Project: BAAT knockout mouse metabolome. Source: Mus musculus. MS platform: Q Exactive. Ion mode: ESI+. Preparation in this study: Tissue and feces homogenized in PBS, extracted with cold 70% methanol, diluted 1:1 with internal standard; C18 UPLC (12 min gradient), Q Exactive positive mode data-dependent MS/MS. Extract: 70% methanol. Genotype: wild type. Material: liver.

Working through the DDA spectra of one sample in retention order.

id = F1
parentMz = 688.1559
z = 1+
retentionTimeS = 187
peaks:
61.0107: 50 = C2H5S+
70.0651: 54 = C4H8N+
72.0443: 160 = C3H6NO+
88.0214: 188 = C3H6NS+
99.0553: 84 = C4H7N2O+
114.0371: 34
124.0753: 32
132.0477: 176 = C5H10NOS+ (piece *CCC(=O)NCCS)
136.0617: 455 = C5H6N5+ protonated adenine
142.0861: 120 = C7H12NO2+
159.0585: 120 = C6H11N2OS+
184.0964: 69
243.1156: 49
261.1263: 999
348.0700: 204
Annotation: Best structure, with high confidence: 3'-Dephosphocoenzyme A, CC(C)(COP(=O)(O)OP(=O)(O)OCC1OC(n2cnc3c(N)ncnc32)C(O)C1O)C(O)C(=O)NCCC(=O)NCCS (C21H35N7O13P2S, [M+H]+). Estimated probability 0.96.
Possible structures for C21H35N7O13P2S [M+H]+ (probability): 3'-Dephosphocoenzyme A, CC(C)(COP(=O)(O)OP(=O)(O)OCC1OC(n2cnc3c(N)ncnc32)C(O)C1O)C(O)C(=O)NCCC(=O)NCCS 0.96; something else 0.04

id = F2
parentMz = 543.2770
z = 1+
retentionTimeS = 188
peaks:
70.0651: 999 = C4H8N+
72.0808: 233 = C4H10N+
84.0808: 30
86.0962: 42 = C5H12N+
133.0611: 49 = C4H9N2O3+
169.1335: 300 = C9H17N2O+
197.1278: 178 = C10H17N2O2+
215.1031: 53
312.1555: 106 = C14H22N3O5+
319.8817: 30
329.1813: 291
411.2243: 77 = C19H31N4O6+
Annotation: C23H39N6O9+; most likely C23H38N6O9 as [M+H]+. No structure assigned. Estimated probability 0.99.
Possible structures for C23H38N6O9 [M+H]+ (probability): CC(C)C(N)C(=O)NC(CC(=O)O)C(=O)N1CCCC1C(=O)NC(C(=O)NC(CC(N)=O)C(=O)O)C(C)C (in silico) 0.20; something else 0.80

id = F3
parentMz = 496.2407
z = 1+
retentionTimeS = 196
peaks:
70.0651: 999 = C4H8N+
72.0806: 32
84.0442: 51 = C4H6NO+
84.0806: 130 = C5H10N+
86.0961: 33
110.0712: 43 = C5H8N3+
116.0705: 69 = C5H10NO2+
127.0865: 435 = C6H11N2O+
129.1020: 94 = C6H13N2O+
155.0813: 282 = C7H11N2O2+
227.1018: 114 = C10H15N2O4+
264.7632: 35
342.1680: 58
353.1800: 51
381.1758: 232 = C17H25N4O6+
422.2165: 34
496.2381: 94 = C22H34N5O8+ (precursor)
Annotation: C22H34N5O8+; most likely C22H33N5O8 as [M+H]+. No structure assigned. Estimated probability 0.97.
Possible structures for C22H33N5O8 [M+H]+ (probability): NCC(=O)N1CCCC1C(=O)N1CCCC1C(=O)NC(CCC(=O)O)C(=O)N1CCCC1C(=O)O (in silico) 0.20; something else 0.80

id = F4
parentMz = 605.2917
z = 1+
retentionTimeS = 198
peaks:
70.0651: 999 = C4H8N+
84.0442: 105 = C4H6NO+
84.0809: 46 = C5H10N+
101.0710: 58 = C4H9N2O+
115.0866: 261 = C5H11N2O+
116.0707: 35
136.0758: 133 = C8H10NO+
152.0569: 30
192.1019: 53 = C11H14NO2+
198.1237: 41 = C9H16N3O2+
226.1184: 397 = C10H16N3O3+
227.1034: 39
341.1811: 261
490.2244: 34
Annotation: C28H41N6O9+; most likely C28H40N6O9 as [M+H]+. No structure assigned. Estimated probability 1.00.
Possible structures for C28H40N6O9 [M+H]+ (probability): CC(O)C(N)C(=O)NC(Cc1ccc(O)cc1)C(=O)N1CCCC1C(=O)NC(CCC(N)=O)C(=O)N1CCCC1C(=O)O (in silico) 0.08; CC(O)C(NC(=O)C(N)Cc1ccc(O)cc1)C(=O)N1CCCC1C(=O)NC(CCC(N)=O)C(=O)N1CCCC1C(=O)O (in silico) 0.04; something else 0.88

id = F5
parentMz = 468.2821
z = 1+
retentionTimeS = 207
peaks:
70.0651: 999 = C4H8N+
72.0807: 200 = C4H10N+
98.0600: 110 = C5H8NO+
126.0549: 48 = C6H8NO2+
169.1334: 224 = C9H17N2O+
197.1284: 275 = C10H17N2O2+
272.1602: 123 = C12H22N3O4+
369.2127: 248 = C17H29N4O5+ (C5H9NO lost)
393.2462: 36
468.2820: 132 = C22H38N5O6+ (precursor)
Annotation: C22H38N5O6+; most likely C22H37N5O6 as [M+H]+. No structure assigned. Estimated probability 0.96.
Possible structures for C22H37N5O6 [M+H]+ (probability): CC(C)C(N)C(=O)N1CCCC1C(=O)N1CCCC1C(=O)NC(C(=O)NCC(=O)O)C(C)C (in silico) 0.20; something else 0.80

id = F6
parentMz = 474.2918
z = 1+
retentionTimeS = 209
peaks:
70.0651: 393 = C4H8N+
72.0807: 47 = C4H10N+
84.0807: 783 = C5H10N+
86.0960: 180 = C5H12N+
129.1021: 999 = C6H13N2O+
195.1144: 36
197.1638: 42 = C11H21N2O+
242.1496: 71 = C11H20N3O3+
271.3243: 37
337.2227: 120
355.2344: 154 = C17H31N4O4+
457.3783: 43
474.2942: 158 = C21H40N5O7+ (precursor)
Annotation: C21H40N5O7+; most likely C21H39N5O7 as [M+H]+. No structure assigned. Estimated probability 0.93.

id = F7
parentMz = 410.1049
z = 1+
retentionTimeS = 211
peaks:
61.0108: 216 = C2H5S+
70.0651: 42 = C4H8N+
76.0214: 43 = C2H6NS+
76.0391: 47 = C2H6NO2+
84.0443: 420 = C4H6NO+
88.0214: 736 = C3H6NS+
92.9825: 31
130.0497: 999 = C5H8NO3+
136.0248: 56
172.0601: 152 = C7H10NO4+
174.0217: 41 = C6H8NO3S+
191.0482: 261
259.0744: 90 = C10H15N2O4S+
287.0688: 50 = C11H15N2O5S+
307.0773: 163 = C11H19N2O4S2+
335.0722: 63 = C12H19N2O5S2+ (C2H5NO2 lost)
Annotation: C14H24N3O7S2+; most likely C14H23N3O7S2 as [M+H]+. No structure assigned. Class: Carboxylic acids and derivatives. Estimated probability 0.99.
Possible structures for C14H23N3O7S2 [M+H]+ (probability): CSCSCC(NC(=O)CCC(NC(C)=O)C(=O)O)C(=O)NCC(=O)O (in silico) 0.21; CSCSCC(NC(=O)C(CCC(=O)O)NC(C)=O)C(=O)NCC(=O)O 0.08; something else 0.71

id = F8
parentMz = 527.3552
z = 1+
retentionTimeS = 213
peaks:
70.0651: 999 = C4H8N+
72.0806: 64 = C4H10N+
83.0602: 60 = C4H7N2+
84.0441: 56 = C4H6NO+
84.0807: 402 = C5H10N+
86.0963: 298 = C5H12N+
91.0685: 65
110.0713: 46 = C5H8N3+
129.1021: 481 = C6H13N2O+
141.1020: 253 = C7H13N2O+
147.1126: 55 = C6H15N2O2+
169.0969: 226 = C8H13N2O2+
183.1490: 104 = C10H19N2O+
204.2336: 33
242.1854: 42 = C12H24N3O2+
246.1812: 161 = C11H24N3O3+
282.1811: 72 = C14H24N3O3+
339.2380: 39
410.2754: 77 = C20H36N5O4+
509.3455: 36
521.2892: 32
521.9510: 47
527.3548: 719 = C25H47N6O6+ (precursor)
Annotation: C25H47N6O6+; most likely C25H46N6O6 as [M+H]+. No structure assigned. Estimated probability 0.97.
Possible structures for C25H46N6O6 [M+H]+ (probability): CCC(C)C(NC(=O)C1CCCN1C(=O)C(C)N)C(=O)NC(CCCCN)C(=O)NC(C(=O)O)C(C)C (in silico) 0.16; something else 0.84

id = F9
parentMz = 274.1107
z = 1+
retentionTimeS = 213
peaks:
67.0541: 147 = C5H7+
71.0018: 42
79.0542: 106 = C6H7+
86.0962: 45
91.0664: 49
93.0697: 132 = C7H9+
95.0494: 68 = C6H7O+
105.0697: 999 = C8H9+
109.0647: 160 = C7H9O+
119.0492: 204 = C8H7O+
133.0647: 364 = C9H9O+
135.0799: 144 = C9H11O+
137.0595: 208 = C8H9O2+
151.0755: 270 = C9H11O2+
161.0592: 138 = C10H9O2+
179.0698: 293 = C10H11O3+ (C2H9NOS lost)
197.0805: 391 = C10H13O4+ (C2H7NS lost)
228.2247: 53
256.0998: 67 = C12H18NO3S+ (H2O lost)
257.0835: 386 = C12H17O4S+ (NH3 lost)
268.8490: 43
274.1098: 148 = C12H20NO4S+ (precursor)
Annotation: Best ion formula, uncertain: C12H20NO4S+. Estimated probability 0.80.

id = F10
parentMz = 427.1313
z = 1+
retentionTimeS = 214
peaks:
56.0626: 36
60.0807: 49 = C3H10N+
61.0107: 238 = C2H5S+
70.0651: 272 = C4H8N+
78.0537: 48
78.8735: 45
84.0442: 409 = C4H6NO+
84.0806: 98 = C5H10N+
86.0961: 211 = C5H12N+
88.0214: 832 = C3H6NS+
104.1071: 357 = C5H14NO+
105.1103: 73
129.1030: 64 = C6H13N2O+
130.0497: 999 = C5H8NO3+
136.0251: 73 = C4H10NS2+
172.0602: 169 = C7H10NO4+
191.0486: 425
239.0507: 118 = C7H15N2O3S2+
259.0738: 138 = C10H15N2O4S+
287.0691: 120 = C11H15N2O5S+
307.0776: 321 = C11H19N2O4S2+
335.0728: 350 = C12H19N2O5S2+ (C2H8N2O2 lost)
362.0998: 109
Annotation: Ion formula C14H27N4O7S2+; adduct and structure open. Another ion of the same compound would help confirm this. Estimated probability 0.95.

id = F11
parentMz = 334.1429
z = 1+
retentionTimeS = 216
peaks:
56.0496: 246 = C3H6N+
61.0107: 190 = C2H5S+
70.0651: 68 = C4H8N+
84.0443: 929 = C4H6NO+
98.0600: 99 = C5H8NO+
101.0709: 89 = C4H9N2O+
104.0527: 372 = C4H10NS+
116.0705: 82 = C5H10NO2+
144.0654: 999 = C6H10NO3+
146.0622: 176
161.0918: 933 = C6H13N2O3+
174.0580: 75 = C7H12NO2S+
188.0707: 125 = C11H10NO2+
205.0969: 41 = C11H13N2O2+
Annotation: C13H24N3O5S+; most likely C13H23N3O5S as [M+H]+. No structure assigned. Estimated probability 1.00.
Possible structures for C13H23N3O5S [M+H]+ (probability): COC(=O)C(CCC(N)=O)NC(=O)C(CCSC)NC(C)=O (in silico) 0.22; something else 0.78

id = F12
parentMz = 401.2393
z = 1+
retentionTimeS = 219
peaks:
70.0651: 999 = C4H8N+
74.0600: 118 = C3H8NO+
86.0963: 482 = C5H12N+
153.1021: 30
171.1126: 189 = C8H15N2O2+
183.1488: 159 = C10H19N2O+
199.1074: 145 = C9H15N2O3+
203.1384: 105 = C9H19N2O3+
300.1911: 76 = C14H26N3O4+
312.1916: 71 = C15H26N3O4+ (C3H7NO2 lost)
401.2388: 187 = C18H33N4O6+ (precursor)
Annotation: C18H33N4O6+; most likely C18H32N4O6 as [M+H]+. No structure assigned. Class: Polypeptides. Estimated probability 1.00.
Possible structures for C18H32N4O6 [M+H]+ (probability): CC(C)CC(NC(=O)C1CCCN1C(=O)C(N)C(C)O)C(=O)NC(C)C(=O)O (in silico) 0.07; CCC(C)C(NC(=O)C1CCCN1C(=O)C(N)C(C)O)C(=O)NC(C)C(=O)O (in silico) 0.07; something else 0.86

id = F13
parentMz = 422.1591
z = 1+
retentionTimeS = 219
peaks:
55.0180: 256 = C3H3O+
58.9951: 61 = C2H3S+
69.0699: 252 = C5H9+
70.0651: 161 = C4H8N+
72.0807: 63 = C4H10N+
73.0647: 53 = C4H9O+
76.0215: 46 = C2H6NS+
76.0393: 45 = C2H6NO2+
84.0441: 300 = C4H6NO+
86.0963: 94 = C5H12N+
97.0284: 473 = C5H5O2+
97.0647: 999 = C6H9O+
116.0165: 279 = C4H6NOS+
116.0698: 44 = C5H10NO2+
127.0578: 44 = C7H11S+
129.0657: 54 = C5H9N2O2+
144.0114: 129 = C5H6NO2S+
162.0220: 265 = C5H8NO3S+
172.0790: 137 = C8H14NOS+
190.0892: 334 = C8H16NO2S+
200.0739: 59 = C9H14NO2S+
219.8016: 53
232.1818: 50
258.0790: 207 = C11H16NO4S+
276.0894: 329 = C11H18NO5S+
285.1302: 45
293.1167: 303 = C11H21N2O5S+
347.1274: 71 = C14H23N2O6S+ (C2H5NO2 lost)
Annotation: C16H28N3O8S+; most likely C16H27N3O8S as [M+H]+. No structure assigned. Estimated probability 0.91.
Possible structures for C16H27N3O8S [M+H]+ (probability): CCCC(CC(=O)O)SCC(NC(=O)CCC(N)C(=O)O)C(=O)NCC(=O)O (in silico) 0.11; CCC(O)C(CC=O)SCC(NC(=O)CCC(N)C(=O)O)C(=O)NCC(=O)O (in silico) 0.03; something else 0.86

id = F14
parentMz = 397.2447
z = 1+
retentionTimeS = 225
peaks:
70.0651: 999 = C4H8N+
86.0963: 172 = C5H12N+
98.0600: 99 = C5H8NO+
126.0550: 62 = C6H8NO2+
183.1490: 165 = C10H19N2O+
203.1382: 55 = C9H19N2O3+
211.1445: 75 = C11H19N2O2+
300.1920: 105 = C14H26N3O4+ (C5H7NO lost)
397.2436: 434 = C19H33N4O5+ (precursor)
Annotation: C19H33N4O5+; most likely C19H32N4O5 as [M+H]+. No structure assigned. Estimated probability 0.93.
Possible structures for C19H32N4O5 [M+H]+ (probability): CC(C)CC(NC(=O)C1CCCN1C(=O)C1CCCN1)C(=O)NC(C)C(=O)O (in silico) 0.17; CCC(C)C(NC(=O)C1CCCN1C(=O)C1CCCN1)C(=O)NC(C)C(=O)O (in silico) 0.04; something else 0.79

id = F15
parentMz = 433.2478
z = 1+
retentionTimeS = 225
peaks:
56.0497: 93 = C3H6N+
57.0701: 47 = C4H9+
61.0109: 63 = C2H5S+
69.0699: 101 = C5H9+
70.0650: 69 = C4H8N+
71.0855: 82 = C5H11+
72.0808: 39
84.0807: 320 = C5H10N+
85.1009: 45 = C6H13+
86.0963: 999 = C5H12N+
104.0527: 196 = C4H10NS+
129.1018: 159 = C6H13N2O+
130.0861: 204 = C6H12NO2+
146.0636: 72 = C6H12NOS+
147.1129: 244 = C6H15N2O2+
149.0236: 70 = C8H5O3+
260.1970: 75 = C12H26N3O3+
433.2477: 640 = C19H37N4O5S+ (precursor)
Annotation: C19H37N4O5S+; most likely C19H36N4O5S as [M+H]+. No structure assigned. Estimated probability 0.93.

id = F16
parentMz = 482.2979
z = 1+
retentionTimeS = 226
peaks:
70.0651: 999 = C4H8N+
72.0807: 260 = C4H10N+
98.0600: 97 = C5H8NO+
126.0547: 66 = C6H8NO2+
169.1334: 293 = C9H17N2O+
197.1283: 304 = C10H17N2O2+
286.1755: 113 = C13H24N3O4+
383.2280: 259 = C18H31N4O5+ (C5H9NO lost)
482.2961: 121 = C23H40N5O6+ (precursor)
Annotation: C23H40N5O6+; most likely C23H39N5O6 as [M+H]+. No structure assigned. Class: Polypeptides. Estimated probability 0.98.
Possible structures for C23H39N5O6 [M+H]+ (probability): CC(NC(=O)C(NC(=O)C1CCCN1C(=O)C1CCCN1C(=O)C(N)C(C)C)C(C)C)C(=O)O (in silico) 0.23; something else 0.77

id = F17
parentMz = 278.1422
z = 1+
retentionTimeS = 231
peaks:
61.0110: 149 = C2H5S+
65.9430: 41
67.0547: 126 = C5H7+
69.0333: 47 = C4H5O+
81.0702: 57 = C6H9+
90.9502: 41
91.0622: 43
91.0670: 110
93.0701: 111 = C7H9+
95.0854: 278 = C7H11+
105.0701: 47 = C8H9+
109.1017: 140 = C8H13+
115.9645: 54
117.0701: 45 = C9H9+
119.0856: 606 = C9H11+
137.0961: 726 = C9H13O+
147.0809: 177 = C10H11O+
155.1065: 67 = C9H15O2+
165.0908: 232 = C10H13O2+
183.1019: 139 = C10H15O3+ (C2H9NOS lost)
201.1129: 185 = C10H17O4+ (C2H7NS lost)
215.0739: 107 = C10H15O3S+ (C2H9NO lost)
261.1153: 999 = C12H21O4S+ (NH3 lost)
261.1405: 82
278.1411: 263 = C12H24NO4S+ (precursor)
Annotation: C12H24NO4S+; most likely C12H20O4S as [M+NH4]+. No structure assigned. Estimated probability 0.94.

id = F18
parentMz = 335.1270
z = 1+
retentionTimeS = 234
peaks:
56.0497: 386 = C3H6N+
61.0108: 304 = C2H5S+
84.0443: 848 = C4H6NO+
91.0625: 47
98.0598: 125 = C5H8NO+
102.0547: 295 = C4H8NO2+
104.0527: 589 = C4H10NS+
116.0703: 69 = C5H10NO2+
144.0654: 639 = C6H10NO3+
146.0634: 231 = C6H12NOS+
162.0759: 999 = C6H12NO4+
174.0587: 101 = C7H12NO2S+
Annotation: C13H23N2O6S+; most likely C13H22N2O6S as [M+H]+. No structure assigned. Estimated probability 0.94.
Possible structures for C13H22N2O6S [M+H]+ (probability): COC(=O)C(CCC(=O)O)NC(=O)C(CCSC)NC(C)=O (in silico) 0.20; something else 0.80

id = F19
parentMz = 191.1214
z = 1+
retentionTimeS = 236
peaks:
61.0108: 999 = C2H5S+
71.0855: 234 = C5H11+
78.0371: 359 = C2H8NS+
104.0163: 169 = C3H6NOS+ (C5H13N lost)
174.0945: 469 = C8H16NOS+ (NH3 lost)
191.1215: 90 = C8H19N2OS+ (precursor)
Annotation: C8H19N2OS+; most likely C8H18N2OS as [M+H]+. No structure assigned. Estimated probability 0.79.

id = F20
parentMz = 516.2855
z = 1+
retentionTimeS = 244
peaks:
61.0110: 33
70.0651: 999 = C4H8N+
72.0807: 209 = C4H10N+
86.0965: 65 = C5H12N+
104.0530: 71 = C4H10NS+
108.0805: 41 = C7H10N+
143.1178: 34
153.1021: 526 = C8H13N2O+
171.1134: 70 = C8H15N2O2+
189.1234: 56 = C8H17N2O3+
201.1056: 345 = C9H17N2OS+
203.1210: 40
229.1006: 339
231.1175: 32
288.1919: 71 = C13H26N3O4+
328.1682: 199 = C15H26N3O3S+
371.2065: 32
399.2046: 90 = C18H31N4O4S+
516.2839: 236 = C23H42N5O6S+ (precursor)
Annotation: C23H42N5O6S+; most likely C23H41N5O6S as [M+H]+. No structure assigned. Estimated probability 0.95.
Possible structures for C23H41N5O6S [M+H]+ (probability): CSCCC(NC(=O)C1CCCN1)C(=O)NC(CC(C)C)C(=O)NCC(=O)NC(C(=O)O)C(C)C (in silico) 0.13; CCC(C)C(NC(=O)C(CCSC)NC(=O)C1CCCN1)C(=O)NCC(=O)NC(C(=O)O)C(C)C (in silico) 0.03; something else 0.84

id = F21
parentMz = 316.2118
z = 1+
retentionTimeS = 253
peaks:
60.0809: 85 = C3H10N+
79.0541: 58 = C6H7+
81.0698: 999 = C6H9+
85.0284: 83 = C4H5O2+
99.0803: 899 = C6H11O+
173.1173: 35
257.1378: 48 = C13H21O5+ (C3H9N lost)
316.2114: 680 = C16H30NO5+ (precursor)
Annotation: Ion formula C16H30NO5+; adduct and structure open. Estimated probability 0.99.

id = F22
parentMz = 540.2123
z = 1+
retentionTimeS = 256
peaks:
56.0497: 307 = C3H6N+
61.0108: 293 = C2H5S+
70.0288: 84 = C3H4NO+
70.0651: 35
87.0552: 999 = C3H7N2O+
88.0391: 40 = C3H6NO2+
91.0541: 37
98.0600: 205 = C5H8NO+
103.0540: 32
104.0527: 647 = C4H10NS+
120.0807: 981 = C8H10N+
130.0650: 116 = C9H8N+
146.0632: 434 = C6H12NOS+
172.0756: 61 = C11H10NO+
174.0581: 445 = C7H12NO2S+
175.0862: 81 = C10H11N2O+
189.1017: 34
200.0703: 46
217.0968: 85 = C12H13N2O2+
234.1232: 240 = C12H16N3O2+
245.0927: 51 = C13H13N2O3+
253.1181: 84 = C12H17N2O4+
262.1181: 151 = C13H16N3O3+
288.1007: 621
332.1232: 36
349.1505: 43 = C16H21N4O5+
350.1333: 44
407.1745: 50 = C19H27N4O4S+
Annotation: C23H34N5O8S+; most likely C23H33N5O8S as [M+H]+. No structure assigned. Class: Polypeptides. Estimated probability 0.97.
Possible structures for C23H33N5O8S [M+H]+ (probability): CSCCC(NC(C)=O)C(=O)NC(CC(N)=O)C(=O)NC(Cc1ccccc1)C(=O)NC(CO)C(=O)O (in silico) 0.23; something else 0.77
